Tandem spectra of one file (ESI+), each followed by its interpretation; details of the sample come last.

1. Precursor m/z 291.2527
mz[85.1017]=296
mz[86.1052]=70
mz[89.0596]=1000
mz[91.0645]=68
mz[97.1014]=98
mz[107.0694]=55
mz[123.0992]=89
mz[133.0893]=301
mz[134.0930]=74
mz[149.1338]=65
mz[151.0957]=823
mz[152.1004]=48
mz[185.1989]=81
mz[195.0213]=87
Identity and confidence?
C16H35O4+; most likely C16H34O4 as [M+H]+. No structure assigned. Eluted at 4.2 min.
Structure candidates for C16H34O4 [M+H]+, most likely first: 2-[2-(2-decoxyethoxy)ethoxy]ethanol, CCCCCCCCCCOCCOCCOCCO (0.30); 2-[2-[2-(8-methylnonoxy)ethoxy]ethoxy]ethanol, CC(C)CCCCCCCOCCOCCOCCO (0.16); 2-[2-[2-(7-methylnonoxy)ethoxy]ethoxy]ethanol, CCC(C)CCCCCCOCCOCCOCCO (0.06); 2-[2-[2-(3-methylnonoxy)ethoxy]ethoxy]ethanol, CCCCCCC(C)CCOCCOCCOCCO (0.06); not listed (0.42)
Annotated peaks: 151.0957 = C6H15O4+ loss of C10H20; 107.0694 = C4H11O3+ loss of C12H24O; 97.1014 = C7H13+ loss of C9H22O4; 85.1017 = C6H13+

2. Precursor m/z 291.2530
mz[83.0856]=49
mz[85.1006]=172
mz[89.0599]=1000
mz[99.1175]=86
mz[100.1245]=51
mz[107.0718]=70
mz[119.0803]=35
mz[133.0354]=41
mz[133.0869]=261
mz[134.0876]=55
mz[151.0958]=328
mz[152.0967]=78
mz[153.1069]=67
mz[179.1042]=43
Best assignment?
C16H35O4+; most likely C16H34O4 as [M+H]+. No structure assigned. Eluted at 4.3 min.
Structure candidates for C16H34O4 [M+H]+, most likely first: 2-[2-(2-decoxyethoxy)ethoxy]ethanol, CCCCCCCCCCOCCOCCOCCO (0.30); 2-[2-[2-(8-methylnonoxy)ethoxy]ethoxy]ethanol, CC(C)CCCCCCCOCCOCCOCCO (0.16); 2-[2-[2-(7-methylnonoxy)ethoxy]ethoxy]ethanol, CCC(C)CCCCCCOCCOCCOCCO (0.06); 2-[2-[2-(3-methylnonoxy)ethoxy]ethoxy]ethanol, CCCCCCC(C)CCOCCOCCOCCO (0.06); not listed (0.42)
Annotated peaks: 151.0958 = C6H15O4+ loss of C10H20; 99.1175 = C7H15+ loss of C9H20O4; 85.1006 = C6H13+; 83.0856 = C6H11+

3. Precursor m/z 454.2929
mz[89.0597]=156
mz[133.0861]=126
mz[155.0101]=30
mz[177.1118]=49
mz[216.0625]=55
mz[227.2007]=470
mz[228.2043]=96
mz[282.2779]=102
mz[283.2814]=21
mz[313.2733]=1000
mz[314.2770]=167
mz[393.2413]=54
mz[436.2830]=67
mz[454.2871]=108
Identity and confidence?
Level 3: LPE 16:0 | C21H44NO7P | [M+H]+. Eluted at 4.3 min.
Annotated peaks: 454.2871 = C21H45NO7P+ precursor; 436.2830 = C21H43NO6P+ loss of H2O; 393.2413 = C19H38O6P+ loss of C2H7NO; 313.2733 = C19H37O3+ loss of C2H8NO4P; 282.2779 = C18H36NO+ loss of C3H9O6P; 227.2007 = C14H27O2+; 216.0625 = C5H15NO6P+; 177.1118 = C8H17O4+; 133.0861 = C6H13O3+; 89.0597 = C4H9O2+

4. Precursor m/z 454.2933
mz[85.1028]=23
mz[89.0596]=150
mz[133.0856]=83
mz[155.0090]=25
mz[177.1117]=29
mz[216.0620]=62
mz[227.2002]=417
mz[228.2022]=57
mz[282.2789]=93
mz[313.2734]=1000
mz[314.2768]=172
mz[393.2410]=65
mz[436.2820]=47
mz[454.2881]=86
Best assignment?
LPE 16:0, C21H44NO7P, [M+H]+; lysophosphatidylethanolamine by its class-specific fragments. The spectrum gives chain length, not branching or attachment site. Eluted at 4.3 min.
Annotated peaks: 454.2881 = C21H45NO7P+ precursor; 436.2820 = C21H43NO6P+ loss of H2O; 393.2410 = C19H38O6P+ loss of C2H7NO; 313.2734 = C19H37O3+ loss of C2H8NO4P; 282.2789 = C18H36NO+ loss of C3H9O6P; 227.2002 = C14H27O2+; 216.0620 = C5H15NO6P+; 133.0856 = C6H13O3+; 89.0596 = C4H9O2+

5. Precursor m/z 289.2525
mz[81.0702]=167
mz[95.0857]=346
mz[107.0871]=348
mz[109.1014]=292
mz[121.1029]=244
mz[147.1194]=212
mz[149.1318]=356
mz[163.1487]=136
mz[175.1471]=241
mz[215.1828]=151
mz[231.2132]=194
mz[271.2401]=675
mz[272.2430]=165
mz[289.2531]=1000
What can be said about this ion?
Composition C20H33O+; not identified further. Eluted at 4.5 min.
Annotated peaks: 289.2531 = C20H33O+ precursor; 271.2401 = C20H31+ loss of H2O; 175.1471 = C13H19+ loss of C7H14O; 163.1487 = C12H19+ loss of C8H14O; 149.1318 = C11H17+ loss of C9H16O; 109.1014 = C8H13+ loss of C12H20O; 95.0857 = C7H11+ loss of C13H22O; 81.0702 = C6H9+

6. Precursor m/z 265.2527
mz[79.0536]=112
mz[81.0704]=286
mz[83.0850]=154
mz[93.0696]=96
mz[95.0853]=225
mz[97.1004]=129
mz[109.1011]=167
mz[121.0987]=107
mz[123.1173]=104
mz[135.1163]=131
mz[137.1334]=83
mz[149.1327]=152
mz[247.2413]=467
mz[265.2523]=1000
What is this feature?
Composition C18H33O+; not identified further. Eluted at 5.0 min.
Annotated peaks: 265.2523 = C18H33O+ precursor; 247.2413 = C18H31+ loss of H2O; 149.1327 = C11H17+ loss of C7H16O; 135.1163 = C10H15+ loss of C8H18O; 123.1173 = C9H15+ loss of C9H18O; 109.1011 = C8H13+ loss of C10H20O; 97.1004 = C7H13+ loss of C11H20O; 95.0853 = C7H11+ loss of C11H22O; 93.0696 = C7H9+ loss of C11H24O; 83.0850 = C6H11+ loss of C12H22O; 81.0704 = C6H9+ loss of C12H24O; 79.0536 = C6H7+ loss of C12H26O

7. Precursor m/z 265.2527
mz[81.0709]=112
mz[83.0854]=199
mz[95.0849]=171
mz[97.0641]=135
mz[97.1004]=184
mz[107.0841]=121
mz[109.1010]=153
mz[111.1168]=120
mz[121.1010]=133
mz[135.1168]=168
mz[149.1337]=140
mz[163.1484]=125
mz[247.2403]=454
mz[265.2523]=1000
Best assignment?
Composition C18H33O+; not identified further. Eluted at 5.1 min.
Annotated peaks: 265.2523 = C18H33O+ precursor; 247.2403 = C18H31+ loss of H2O; 163.1484 = C12H19+ loss of C6H14O; 135.1168 = C10H15+ loss of C8H18O; 121.1010 = C9H13+ loss of C9H20O; 111.1168 = C8H15+ loss of C10H18O; 109.1010 = C8H13+ loss of C10H20O; 97.1004 = C7H13+ loss of C11H20O; 97.0641 = C6H9O+ loss of C12H24; 95.0849 = C7H11+ loss of C11H22O; 83.0854 = C6H11+ loss of C12H22O

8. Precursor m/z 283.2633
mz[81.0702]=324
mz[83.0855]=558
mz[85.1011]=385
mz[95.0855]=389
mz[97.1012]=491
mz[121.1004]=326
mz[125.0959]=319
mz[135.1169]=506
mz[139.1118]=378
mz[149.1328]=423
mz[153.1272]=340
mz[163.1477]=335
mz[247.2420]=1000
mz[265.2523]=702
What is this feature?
Composition C18H35O2+; not identified further. Eluted at 5.1 min.
Annotated peaks: 265.2523 = C18H33O+ loss of H2O; 247.2420 = C18H31+ loss of 2 H2O; 153.1272 = C10H17O+ loss of C8H18O; 149.1328 = C11H17+ loss of C7H18O2; 139.1118 = C9H15O+ loss of C9H20O; 135.1169 = C10H15+ loss of C8H20O2; 125.0959 = C8H13O+ loss of C10H22O; 121.1004 = C9H13+ loss of C9H22O2; 97.1012 = C7H13+ loss of C11H22O2; 95.0855 = C7H11+ loss of C11H24O2; 85.1011 = C6H13+ loss of C12H22O2; 83.0855 = C6H11+; 81.0702 = C6H9+

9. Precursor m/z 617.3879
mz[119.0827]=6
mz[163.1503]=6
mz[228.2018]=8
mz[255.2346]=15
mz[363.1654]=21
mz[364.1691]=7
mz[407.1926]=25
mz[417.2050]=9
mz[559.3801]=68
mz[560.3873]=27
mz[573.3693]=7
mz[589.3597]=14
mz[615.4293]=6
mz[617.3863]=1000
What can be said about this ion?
C30H58NaO11+; most likely C30H58O11 as [M+Na]+. No structure assigned. Eluted at 5.1 min.
Structure candidates for C30H58O11 [M+Na]+, most likely first: CCCCCCCCCCCCCC(=O)OCCOCCOCCOCCOCCOCCOCCOCC(=O)O (in silico) (0.22); not listed (0.78)
Annotated peaks: 617.3863 = C30H58NaO11+ precursor; 407.1926 = C18H31O10+; 363.1654 = C16H27O9+

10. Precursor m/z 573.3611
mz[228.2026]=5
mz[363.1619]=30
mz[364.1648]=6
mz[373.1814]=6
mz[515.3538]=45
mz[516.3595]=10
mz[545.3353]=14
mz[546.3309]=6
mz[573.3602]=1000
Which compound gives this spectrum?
C28H54NaO10+; most likely C28H54O10 as [M+Na]+. No structure assigned. Eluted at 5.2 min.
Structure candidates for C28H54O10 [M+Na]+, most likely first: CCCCCCCCCCCCCC(=O)OCCOCCOCCOCCOCCOCCOCC(=O)O (in silico) (0.21); not listed (0.79)
Annotated peaks: 573.3602 = C28H54NaO10+ precursor; 373.1814 = C16H30NaO8+; 363.1619 = C14H28NaO9+

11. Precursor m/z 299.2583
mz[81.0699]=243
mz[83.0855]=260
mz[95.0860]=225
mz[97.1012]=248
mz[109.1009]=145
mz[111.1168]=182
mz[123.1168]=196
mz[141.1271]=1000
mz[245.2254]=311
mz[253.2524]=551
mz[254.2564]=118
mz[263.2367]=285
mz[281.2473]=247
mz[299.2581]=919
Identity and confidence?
Composition C18H35O3+; not identified further. Eluted at 5.2 min.
Annotated peaks: 299.2581 = C18H35O3+ precursor; 281.2473 = C18H33O2+ loss of H2O; 263.2367 = C18H31O+ loss of 2 H2O; 253.2524 = C17H33O+ loss of CH2O2; 245.2254 = C18H29+ loss of 3 H2O; 141.1271 = C9H17O+ loss of C9H18O2; 123.1168 = C9H15+ loss of C9H20O3; 111.1168 = C8H15+ loss of C10H20O3; 109.1009 = C8H13+ loss of C10H22O3; 97.1012 = C7H13+; 95.0860 = C7H11+; 83.0855 = C6H11+; 81.0699 = C6H9+

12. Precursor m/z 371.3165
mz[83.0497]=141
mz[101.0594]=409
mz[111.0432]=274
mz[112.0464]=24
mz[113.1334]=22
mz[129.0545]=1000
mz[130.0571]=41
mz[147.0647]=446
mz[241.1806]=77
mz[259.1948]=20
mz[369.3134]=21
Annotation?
C22H42O4, [M+H]+: Di(2-ethylhexyl) adipate or an isomer (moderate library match). CCCCC(CC)COC(=O)CCCCC(=O)OCC(CC)CCCC. Eluted at 7.2 min.
Annotated peaks: 241.1806 = C14H25O3+ loss of C8H18O; 147.0647 = C6H11O4+; 129.0545 = C6H9O3+; 111.0432 = C6H7O2+; 101.0594 = C5H9O2+; 83.0497 = C5H7O+

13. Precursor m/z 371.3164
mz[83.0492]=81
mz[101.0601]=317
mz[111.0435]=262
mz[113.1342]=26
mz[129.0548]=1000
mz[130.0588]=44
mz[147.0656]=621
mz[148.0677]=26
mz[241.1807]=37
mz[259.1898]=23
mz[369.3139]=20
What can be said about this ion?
[M+H]+ of Di(2-ethylhexyl) adipate (C22H42O4); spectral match. C(CC)CC(CC)COC(=O)CCCCC(=O)OCC(CC)CCCC. Eluted at 7.3 min.
Annotated peaks: 259.1898 = C14H27O4+ (piece *OC(=O)CCCCC(=O)OCC(CC)CCCC); 241.1807 = C14H25O3+ (piece *C(=O)CCCCC(=O)OCC(CC)CCCC); 147.0656 = C6H11O4+; 129.0548 = C6H9O3+; 111.0435 = C6H7O2+; 101.0601 = C5H9O2+

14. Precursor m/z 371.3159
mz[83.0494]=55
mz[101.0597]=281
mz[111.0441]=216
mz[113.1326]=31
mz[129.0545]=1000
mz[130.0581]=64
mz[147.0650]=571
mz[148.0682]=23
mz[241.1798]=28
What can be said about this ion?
[M+H]+ of Di(2-ethylhexyl) adipate (C22H42O4); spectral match. O=C(CCCCC(=O)OCC(CC)CCCC)OCC(CC)CCCC. Eluted at 7.3 min.
Annotated peaks: 241.1798 = C14H25O3+ (piece *C(=O)CCCCC(=O)OCC(CC)CCCC); 147.0650 = C6H11O4+; 129.0545 = C6H9O3+; 111.0441 = C6H7O2+; 101.0597 = C5H9O2+

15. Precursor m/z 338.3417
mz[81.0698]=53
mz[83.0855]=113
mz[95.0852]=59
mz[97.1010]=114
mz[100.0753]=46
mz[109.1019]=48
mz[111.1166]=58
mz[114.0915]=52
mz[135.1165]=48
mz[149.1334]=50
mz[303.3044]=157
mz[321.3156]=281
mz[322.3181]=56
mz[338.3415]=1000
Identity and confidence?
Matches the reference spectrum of FA 22:1 amide: C22H43NO, ion [M+H]+. Eluted at 7.4 min.
Annotated peaks: 338.3415 = C22H44NO+ precursor; 321.3156 = C22H41O+ loss of NH3; 303.3044 = C22H39+ loss of H2O + NH3; 135.1165 = C10H15+; 114.0915 = C6H12NO+; 111.1166 = C8H15+; 109.1019 = C8H13+; 100.0753 = C5H10NO+; 97.1010 = C7H13+; 95.0852 = C7H11+; 83.0855 = C6H11+; 81.0698 = C6H9+

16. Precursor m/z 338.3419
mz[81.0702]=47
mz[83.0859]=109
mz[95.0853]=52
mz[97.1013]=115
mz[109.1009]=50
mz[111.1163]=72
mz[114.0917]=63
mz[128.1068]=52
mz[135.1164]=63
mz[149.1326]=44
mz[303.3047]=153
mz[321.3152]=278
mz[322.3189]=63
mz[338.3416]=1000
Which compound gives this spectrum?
C22H43NO, seen as [M+H]+: FA 22:1 amide. Eluted at 7.4 min.
Annotated peaks: 338.3416 = C22H44NO+ precursor; 321.3152 = C22H41O+ loss of NH3; 303.3047 = C22H39+ loss of H2O + NH3; 149.1326 = C11H17+ loss of C11H27NO; 135.1164 = C10H15+; 128.1068 = C7H14NO+; 114.0917 = C6H12NO+; 111.1163 = C8H15+; 109.1009 = C8H13+; 97.1013 = C7H13+; 95.0853 = C7H11+; 83.0859 = C6H11+; 81.0702 = C6H9+

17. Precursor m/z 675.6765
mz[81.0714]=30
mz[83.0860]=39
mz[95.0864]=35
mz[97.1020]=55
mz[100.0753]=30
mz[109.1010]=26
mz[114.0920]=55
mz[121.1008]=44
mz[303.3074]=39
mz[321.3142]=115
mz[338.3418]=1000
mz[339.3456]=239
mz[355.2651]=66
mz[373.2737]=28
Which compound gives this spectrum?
Composition C44H87N2O2+; not identified further. Eluted at 7.5 min.
Annotated peaks: 338.3418 = C22H44NO+; 321.3142 = C22H41O+; 121.1008 = C9H13+; 114.0920 = C6H12NO+

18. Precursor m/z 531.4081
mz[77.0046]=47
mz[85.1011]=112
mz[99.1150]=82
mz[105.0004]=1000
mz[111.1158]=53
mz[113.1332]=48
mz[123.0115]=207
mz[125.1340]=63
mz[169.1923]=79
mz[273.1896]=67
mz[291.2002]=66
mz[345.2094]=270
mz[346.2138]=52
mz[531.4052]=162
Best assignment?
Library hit: C(CCC)CCCCCCCCOC(=O)CCSCCC(=O)OCCCCCCC(O)CCCCC; C30H58O5S; [M+H]+. Chain isomers are possible. Eluted at 8.0 min.
Annotated peaks: 531.4052 = C30H59O5S+ precursor; 345.2094 = C18H33O4S+ loss of C12H26O; 123.0115 = C3H7O3S+; 113.1332 = C8H17+; 111.1158 = C8H15+; 105.0004 = C3H5O2S+; 85.1011 = C6H13+; 77.0046 = C2H5OS+

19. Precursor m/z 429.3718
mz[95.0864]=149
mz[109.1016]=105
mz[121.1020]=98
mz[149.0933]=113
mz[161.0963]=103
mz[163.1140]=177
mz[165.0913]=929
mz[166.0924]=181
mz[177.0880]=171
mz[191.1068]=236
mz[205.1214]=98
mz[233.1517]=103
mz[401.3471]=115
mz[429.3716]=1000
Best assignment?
Composition C29H49O2+; not identified further. Eluted at 8.2 min.
Annotated peaks: 429.3716 = C29H49O2+ precursor; 233.1517 = C15H21O2+ loss of C14H28; 205.1214 = C13H17O2+; 191.1068 = C12H15O2+; 165.0913 = C10H13O2+; 161.0963 = C11H13O+; 109.1016 = C8H13+

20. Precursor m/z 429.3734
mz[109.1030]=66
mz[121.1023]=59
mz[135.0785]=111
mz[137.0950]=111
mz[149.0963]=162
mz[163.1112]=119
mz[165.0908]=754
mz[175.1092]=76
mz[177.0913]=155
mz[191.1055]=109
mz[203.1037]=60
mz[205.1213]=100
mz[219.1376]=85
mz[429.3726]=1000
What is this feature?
Composition C29H49O2+; not identified further. Likely class: Prenol lipids. Eluted at 8.2 min.
Annotated peaks: 429.3726 = C29H49O2+ precursor; 219.1376 = C14H19O2+; 205.1213 = C13H17O2+; 191.1055 = C12H15O2+; 177.0913 = C11H13O2+; 165.0908 = C10H13O2+; 163.1112 = C11H15O+; 149.0963 = C10H13O+; 137.0950 = C9H13O+

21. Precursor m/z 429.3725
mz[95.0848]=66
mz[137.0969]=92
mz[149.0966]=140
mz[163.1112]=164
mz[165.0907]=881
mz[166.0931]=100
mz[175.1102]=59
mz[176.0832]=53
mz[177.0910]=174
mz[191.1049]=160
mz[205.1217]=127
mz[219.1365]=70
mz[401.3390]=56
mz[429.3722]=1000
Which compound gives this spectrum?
Composition C29H49O2+; not identified further. Eluted at 8.2 min.
Structure candidates for C29H48O2 [M+H]+, most likely first: Cc1c(C)c2c(c(C)c1O)CCC(C)(C=CCC(C)CCCC(C)CCCC(C)C)O2 (0.26); not listed (0.74)
Annotated peaks: 429.3722 = C29H49O2+ precursor; 401.3390 = C27H45O2+ loss of C2H4; 219.1365 = C14H19O2+; 205.1217 = C13H17O2+; 177.0910 = C11H13O2+; 165.0907 = C10H13O2+; 163.1112 = C11H15O+; 149.0966 = C10H13O+; 95.0848 = C7H11+

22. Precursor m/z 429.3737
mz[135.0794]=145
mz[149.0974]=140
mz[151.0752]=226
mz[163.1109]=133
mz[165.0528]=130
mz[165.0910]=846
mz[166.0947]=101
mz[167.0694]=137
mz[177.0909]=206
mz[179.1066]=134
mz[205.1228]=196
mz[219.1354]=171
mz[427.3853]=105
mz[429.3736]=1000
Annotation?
Composition C29H49O2+; not identified further. Eluted at 8.3 min.
Annotated peaks: 429.3736 = C29H49O2+ precursor; 205.1228 = C13H17O2+; 179.1066 = C11H15O2+; 177.0909 = C11H13O2+; 165.0910 = C10H13O2+; 163.1109 = C11H15O+; 151.0752 = C9H11O2+; 135.0794 = C9H11O+

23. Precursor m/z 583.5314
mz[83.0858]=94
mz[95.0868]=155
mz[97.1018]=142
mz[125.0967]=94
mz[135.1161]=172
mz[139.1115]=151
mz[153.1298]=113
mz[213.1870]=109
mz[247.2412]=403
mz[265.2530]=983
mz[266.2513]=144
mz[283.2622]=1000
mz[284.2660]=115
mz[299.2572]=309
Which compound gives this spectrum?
C36H71O5+; most likely C36H70O5 as [M+H]+. No structure assigned. Likely class: Fatty Acyls. Eluted at 8.5 min.
Structure candidates for C36H70O5 [M+H]+, most likely first: 12-(12-hydroxyoctadecanoyloxy)octadecanoic acid, CCCCCCC(O)CCCCCCCCCCC(=O)OC(CCCCCC)CCCCCCCCCCC(=O)O (0.13); 12-(7-hydroxyoctadecanoyloxy)octadecanoic acid, CCCCCCCCCCCC(O)CCCCCC(=O)OC(CCCCCC)CCCCCCCCCCC(=O)O (0.06); not listed (0.81)
Annotated peaks: 299.2572 = C18H35O3+; 283.2622 = C18H35O2+; 265.2530 = C18H33O+; 247.2412 = C18H31+; 139.1115 = C9H15O+; 135.1161 = C10H15+; 125.0967 = C8H13O+; 97.1018 = C7H13+; 83.0858 = C6H11+

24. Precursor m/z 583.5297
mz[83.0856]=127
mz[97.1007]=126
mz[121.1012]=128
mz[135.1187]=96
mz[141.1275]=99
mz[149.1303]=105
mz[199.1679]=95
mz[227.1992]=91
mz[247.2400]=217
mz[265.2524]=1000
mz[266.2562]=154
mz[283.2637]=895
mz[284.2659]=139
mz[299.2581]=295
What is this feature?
C36H71O5+; most likely C36H70O5 as [M+H]+. No structure assigned. Likely class: Fatty Acyls. Eluted at 8.5 min.
Structure candidates for C36H70O5 [M+H]+, most likely first: 12-(12-hydroxyoctadecanoyloxy)octadecanoic acid, CCCCCCC(O)CCCCCCCCCCC(=O)OC(CCCCCC)CCCCCCCCCCC(=O)O (0.13); 12-(7-hydroxyoctadecanoyloxy)octadecanoic acid, CCCCCCCCCCCC(O)CCCCCC(=O)OC(CCCCCC)CCCCCCCCCCC(=O)O (0.06); not listed (0.81)
Annotated peaks: 299.2581 = C18H35O3+; 283.2637 = C18H35O2+; 265.2524 = C18H33O+; 227.1992 = C14H27O2+; 199.1679 = C12H23O2+; 141.1275 = C9H17O+; 121.1012 = C9H13+; 97.1007 = C7H13+; 83.0856 = C6H11+

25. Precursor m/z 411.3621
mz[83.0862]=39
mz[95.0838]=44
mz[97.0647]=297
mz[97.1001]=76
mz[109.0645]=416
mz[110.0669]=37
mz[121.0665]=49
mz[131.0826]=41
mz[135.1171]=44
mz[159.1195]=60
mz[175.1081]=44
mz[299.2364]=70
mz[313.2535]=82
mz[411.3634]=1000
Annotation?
Composition C29H47O+; not identified further. Likely class: Steroids and steroid derivatives. Eluted at 8.7 min.
Structure candidates for C29H46O [M+H]+, most likely first: Stigmasta-4,22-dien-3-one, CCC(C=CC(C)C1CCC2C3CCC4=CC(=O)CCC4(C)C3CCC12C)C(C)C (0.14); C=C(C)C(C)(C)CCC(C)C1CCC2C3CCC4=CC(=O)CCC4(C)C3CCC12C (0.11); C=C(CCC(C)C1CCC2C3CCC4=CC(=O)CCC4(C)C3CCC12C)C(C)(C)C (0.10); CCC(=CCC(C)C)C(C)C1CCC2C3CCC4=CC(=O)CCC4(C)C3CCC12C (0.06); Stigmasta-4,25-dien-3-one, C=C(C)C(CC)CCC(C)C1CCC2C3CCC4=CC(=O)CCC4(C)C3CCC12C (0.05); not listed (0.54)
Annotated peaks: 313.2535 = C22H33O+ loss of C7H14; 299.2364 = C21H31O+ loss of C8H16; 135.1171 = C10H15+; 109.0645 = C7H9O+; 97.1001 = C7H13+; 97.0647 = C6H9O+; 83.0862 = C6H11+

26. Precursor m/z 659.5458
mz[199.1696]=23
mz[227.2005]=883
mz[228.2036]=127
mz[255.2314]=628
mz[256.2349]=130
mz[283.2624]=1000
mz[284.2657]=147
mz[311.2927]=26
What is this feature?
Composition C38H75O8+; not identified further. Another ion of the same compound would help confirm this. Eluted at 8.9 min.
Annotated peaks: 283.2624 = C18H35O2+; 255.2314 = C16H31O2+; 227.2005 = C14H27O2+

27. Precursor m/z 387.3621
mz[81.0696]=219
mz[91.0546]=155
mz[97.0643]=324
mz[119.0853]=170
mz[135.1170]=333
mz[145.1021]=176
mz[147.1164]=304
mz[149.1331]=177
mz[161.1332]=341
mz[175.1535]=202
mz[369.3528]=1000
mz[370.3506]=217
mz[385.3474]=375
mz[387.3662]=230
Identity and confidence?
Composition C27H47O+; not identified further. Eluted at 9.0 min.
Structure candidates for C27H46O [M+H]+, most likely first: 5alpha-cholest-7-en-3beta-ol, CC(C)CCCC(C)C1CCC2C3=CCC4CC(O)CCC4(C)C3CCC21C (0.10); CC(C)CCCC(C)C1CCC2C3CC(O)C45CC4CCC5(C)C3CCC12C (0.09); zymostenol, CC(C)CCCC(C)C1CCC2C3=C(CCC21C)C1(C)CCC(O)CC1CC3 (0.08); CC(C)CCCC(C)C1CCC2C3C(CCC12C)C1(C)CCCC(O)C12CC32 (0.07); Allocholesterol, CC(C)CCCC(C)C1CCC2C3CCC4=CC(O)CCC4(C)C3CCC12C (0.04); not listed (0.62)
Annotated peaks: 369.3528 = C27H45+ loss of H2O; 149.1331 = C11H17+; 147.1164 = C11H15+; 135.1170 = C10H15+; 119.0853 = C9H11+; 97.0643 = C6H9O+; 91.0546 = C7H7+; 81.0696 = C6H9+

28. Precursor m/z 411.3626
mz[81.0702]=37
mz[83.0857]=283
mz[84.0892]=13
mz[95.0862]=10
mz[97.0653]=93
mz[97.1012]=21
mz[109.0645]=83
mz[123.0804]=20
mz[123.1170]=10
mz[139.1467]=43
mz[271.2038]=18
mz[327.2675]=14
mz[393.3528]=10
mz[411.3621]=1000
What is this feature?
Composition C29H47O+; not identified further. Eluted at 9.0 min.
Annotated peaks: 411.3621 = C29H47O+ precursor; 327.2675 = C23H35O+ loss of C6H12; 271.2038 = C19H27O+ loss of C10H20; 123.0804 = C8H11O+; 109.0645 = C7H9O+; 97.1012 = C7H13+; 97.0653 = C6H9O+; 83.0857 = C6H11+; 81.0702 = C6H9+

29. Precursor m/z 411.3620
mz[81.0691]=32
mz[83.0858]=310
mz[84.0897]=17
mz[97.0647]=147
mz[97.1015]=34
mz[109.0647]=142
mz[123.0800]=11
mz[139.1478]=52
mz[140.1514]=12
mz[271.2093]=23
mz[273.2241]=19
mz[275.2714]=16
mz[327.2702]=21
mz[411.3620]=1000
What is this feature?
C29H47O+; most likely C29H46O as [M+H]+. No structure assigned. Eluted at 9.0 min.
Structure candidates for C29H46O [M+H]+, most likely first: Stigmasta-4,22-dien-3-one, CCC(C=CC(C)C1CCC2C3CCC4=CC(=O)CCC4(C)C3CCC12C)C(C)C (0.49); C=C(C)C(C)(C)CCC(C)C1CCC2C3CCC4=CC(=O)CCC4(C)C3CCC12C (0.04); CCC(=CCC(C)C)C(C)C1CCC2C3CCC4=CC(=O)CCC4(C)C3CCC12C (0.04); not listed (0.43)
Annotated peaks: 411.3620 = C29H47O+ precursor; 275.2714 = C20H35+ loss of C9H12O; 139.1478 = C10H19+; 109.0647 = C7H9O+; 97.1015 = C7H13+; 97.0647 = C6H9O+; 83.0858 = C6H11+; 81.0691 = C6H9+

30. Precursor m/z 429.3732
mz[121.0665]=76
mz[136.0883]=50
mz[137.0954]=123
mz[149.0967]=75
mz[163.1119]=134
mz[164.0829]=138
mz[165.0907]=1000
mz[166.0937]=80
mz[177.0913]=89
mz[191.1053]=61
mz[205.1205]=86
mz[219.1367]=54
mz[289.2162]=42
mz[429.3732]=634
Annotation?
Composition C29H49O2+; not identified further. Eluted at 9.1 min.
Annotated peaks: 429.3732 = C29H49O2+ precursor; 289.2162 = C19H29O2+ loss of C10H20; 219.1367 = C14H19O2+; 191.1053 = C12H15O2+; 177.0913 = C11H13O2+; 165.0907 = C10H13O2+; 164.0829 = C10H12O2+•; 163.1119 = C11H15O+; 149.0967 = C10H13O+; 137.0954 = C9H13O+

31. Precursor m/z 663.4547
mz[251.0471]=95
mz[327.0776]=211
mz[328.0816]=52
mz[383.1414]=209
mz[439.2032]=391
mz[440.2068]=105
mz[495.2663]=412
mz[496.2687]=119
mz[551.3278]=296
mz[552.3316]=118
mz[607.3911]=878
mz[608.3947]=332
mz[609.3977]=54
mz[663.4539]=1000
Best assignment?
Tris(2,4-di-tert-butylphenyl)phosphate, C42H63O4P, [M+H]+, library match (level 2). SMILES CC(C)(C)c1ccc(OP(=O)(Oc2ccc(C(C)(C)C)cc2C(C)(C)C)Oc2ccc(C(C)(C)C)cc2C(C)(C)C)c(C(C)(C)C)c1. Eluted at 9.3 min.
Annotated peaks: 663.4539 = C42H64O4P+ precursor; 607.3911 = C38H56O4P+ loss of C4H8; 551.3278 = C34H48O4P+ loss of C8H16; 495.2663 = C30H40O4P+ loss of C12H24; 439.2032 = C26H32O4P+; 383.1414 = C22H24O4P+; 327.0776 = C18H16O4P+

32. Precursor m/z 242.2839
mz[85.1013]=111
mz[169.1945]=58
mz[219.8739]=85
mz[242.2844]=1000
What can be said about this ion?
Composition C16H36N+; not identified further. Eluted at 11.7 min.
Annotated peaks: 242.2844 = C16H36N+ precursor; 169.1945 = C12H25+ loss of C4H11N; 85.1013 = C6H13+ loss of C10H23N

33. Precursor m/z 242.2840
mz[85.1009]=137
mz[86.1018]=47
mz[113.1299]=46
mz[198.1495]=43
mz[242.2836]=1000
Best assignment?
Composition C16H36N+; not identified further. Eluted at 12.3 min.
Annotated peaks: 242.2836 = C16H36N+ precursor; 85.1009 = C6H13+ loss of C10H23N

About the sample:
Organism or sample type: Homo sapiens
MS platform: maXis
Material: feces (swab extract)
Extract: 90% ethanol-water
Study: AMG Veg 500 09222016
Tags: fecal, American Gut, plant eaters
